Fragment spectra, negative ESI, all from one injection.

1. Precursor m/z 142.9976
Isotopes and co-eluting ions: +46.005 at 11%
142.9977/100 C5H3O5- (precursor), 124.9870/54, 71.0126/23 C3H3O2- (loss of C2O3), 112.9872/17 C4HO4- (loss of CH2O), 96.9922/5 C4HO3- (loss of CH2O2), 140.9820/5, 53.0020/4 C3HO- (loss of C2H2O4), 54.0170/3
Result: Ion formula C5H3O5-; adduct and structure open. Retention 4.0 min. CE 30.

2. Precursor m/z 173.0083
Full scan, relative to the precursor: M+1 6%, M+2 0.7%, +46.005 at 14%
71.0126/100 C3H3O2-, 142.9977/71 C5H3O5- (loss of CH2O), 99.0076/46 C4H3O3- (loss of C2H2O3), 173.0084/32 C6H5O6- (precursor), 112.9869/15 C4HO4- (loss of C2H4O2), 124.9871/15, 83.0126/7 C4H3O2- (loss of C2H2O4), 55.0177/6 C3H3O-
Result: Putatively Dehydroascorbic acid (C6H6O6, [M-H]-): O=C1OC(C(O)CO)C(=O)C1=O. Retention 3.9 min. CE 30.

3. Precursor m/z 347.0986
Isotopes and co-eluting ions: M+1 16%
138.0312/100 C7H6O3-•, 301.0921/48 C13H17O8- (loss of CH2O2), 139.0390/39 C7H7O3-, 161.0444/23 C6H9O5-, 123.0079/22, 181.0508/14, 71.0126/13 C3H3O2-, 101.0231/7 C4H5O3-, 113.0233/7 C5H5O3-, 193.0501/5 C10H9O4-, 124.0159/5, 137.0238/5 C7H5O3-
Result: Ion formula C14H19O10-; adduct and structure open. Class: Organooxygen compounds. Retention 4.0 min. CE 30.

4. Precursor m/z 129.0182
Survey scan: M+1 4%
67.0177/100 C4H3O- (loss of CH2O3), 129.0187/58 C5H5O4- (precursor), 57.0334/53 C3H5O- (loss of C2O3), 85.0284/31 C4H5O2- (loss of CO2), 100.8847/14
Result: Ion formula C5H5O4-; adduct and structure open. Retention 4.0 min. CE 30.

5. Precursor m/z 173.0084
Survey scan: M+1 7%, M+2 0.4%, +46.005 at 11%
71.0126/100 C3H3O2-, 142.9977/73 C5H3O5- (loss of CH2O), 99.0076/47 C4H3O3- (loss of C2H2O3), 173.0086/34 C6H5O6- (precursor), 124.9870/17, 112.9869/13 C4HO4- (loss of C2H4O2), 83.0127/8 C4H3O2- (loss of C2H2O4), 55.0177/5 C3H3O-, 85.0283/4 C4H5O2- (loss of C2O4), 59.0124/4 C2H3O2- acetate or sugar cross-ring ion
Result: Level 2: Dehydroascorbic acid | C6H6O6 | [M-H]- | C(O)C(O)C1OC(=O)C(=O)C1=O. Retention 3.9 min. CE 30.

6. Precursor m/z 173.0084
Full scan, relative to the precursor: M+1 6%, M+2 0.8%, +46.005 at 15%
71.0126/100 C3H3O2-, 142.9977/75 C5H3O5- (loss of CH2O), 99.0076/46 C4H3O3- (loss of C2H2O3), 173.0085/31 C6H5O6- (precursor), 112.9869/22 C4HO4- (loss of C2H4O2), 124.9869/17, 83.0126/9 C4H3O2- (loss of C2H2O4), 55.0176/6 C3H3O-, 59.0125/4 C2H3O2- acetate or sugar cross-ring ion, 73.0282/4 C3H5O2- (loss of C3O4)
Result: [M-H]-, C6H6O6, O=C1OC(C(O)CO)C(=O)C1=O, Dehydroascorbic acid [level 2] Isomers are not excluded. (Organoheterocyclic compounds / Lactones). Retention 4.0 min. CE 30.

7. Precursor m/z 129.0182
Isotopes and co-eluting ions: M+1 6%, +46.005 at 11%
67.0176/100 C4H3O- (loss of CH2O3), 57.0333/70 C3H5O- (loss of C2O3), 129.0187/58 C5H5O4- (precursor), 85.0284/22 C4H5O2- (loss of CO2), 83.0318/13
Result: Ion formula C5H5O4-; adduct and structure open. Retention 3.9 min. CE 30.

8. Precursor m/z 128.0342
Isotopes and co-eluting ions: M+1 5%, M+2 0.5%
128.0343/100 C5H6NO3- (precursor), 82.0287/3 C4H4NO- (loss of CH2O2), 94.9772/1, 84.0441/1 C4H6NO- (loss of CO2)
Result: Ion formula C5H6NO3-; adduct and structure open. Retention 3.9 min. CE 30.

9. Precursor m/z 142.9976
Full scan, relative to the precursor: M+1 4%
142.9976/100 C5H3O5- (precursor), 124.9869/59, 71.0126/28 C3H3O2- (loss of C2O3), 112.9866/13 C4HO4- (loss of CH2O), 53.0019/11 C3HO- (loss of C2H2O4), 96.9920/5 C4HO3- (loss of CH2O2), 140.9818/3, 133.8859/3
Result: Ion formula C5H3O5-; adduct and structure open. Retention 3.9 min. CE 30.

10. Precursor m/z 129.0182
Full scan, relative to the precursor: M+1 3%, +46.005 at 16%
67.0175/100 C4H3O- (loss of CH2O3), 57.0333/85 C3H5O- (loss of C2O3), 129.0183/79 C5H5O4- (precursor), 71.0125/19 C3H3O2- (loss of C2H2O2), 85.0283/16 C4H5O2- (loss of CO2)
Result: Ion formula C5H5O4-; adduct and structure open. Retention 3.9 min. CE 30.

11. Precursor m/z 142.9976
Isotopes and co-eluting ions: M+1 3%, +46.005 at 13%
142.9977/100 C5H3O5- (precursor), 124.9870/57, 71.0126/27 C3H3O2- (loss of C2O3), 112.9867/16 C4HO4- (loss of CH2O), 96.9918/7 C4HO3- (loss of CH2O2), 140.9817/5, 53.0019/5 C3HO- (loss of C2H2O4), 60.9872/3
Result: Ion formula C5H3O5-; adduct and structure open. Retention 3.9 min. CE 30.

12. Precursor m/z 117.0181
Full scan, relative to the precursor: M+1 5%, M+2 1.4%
73.0282/100 C3H5O2- (loss of CO2), 117.0182/19 C4H5O4- (precursor), 99.0077/9 C4H3O3- (loss of H2O)
Result: Ion formula C4H5O4-; adduct and structure open. Retention 3.9 min. CE 30.

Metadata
Organism: Arabidopsis thaliana
MS platform: Thermo Q Exactive HF hybrid Orbitrap
Run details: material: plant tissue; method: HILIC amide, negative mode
Project: Arabidopsis Nit1 knockout metabolomics
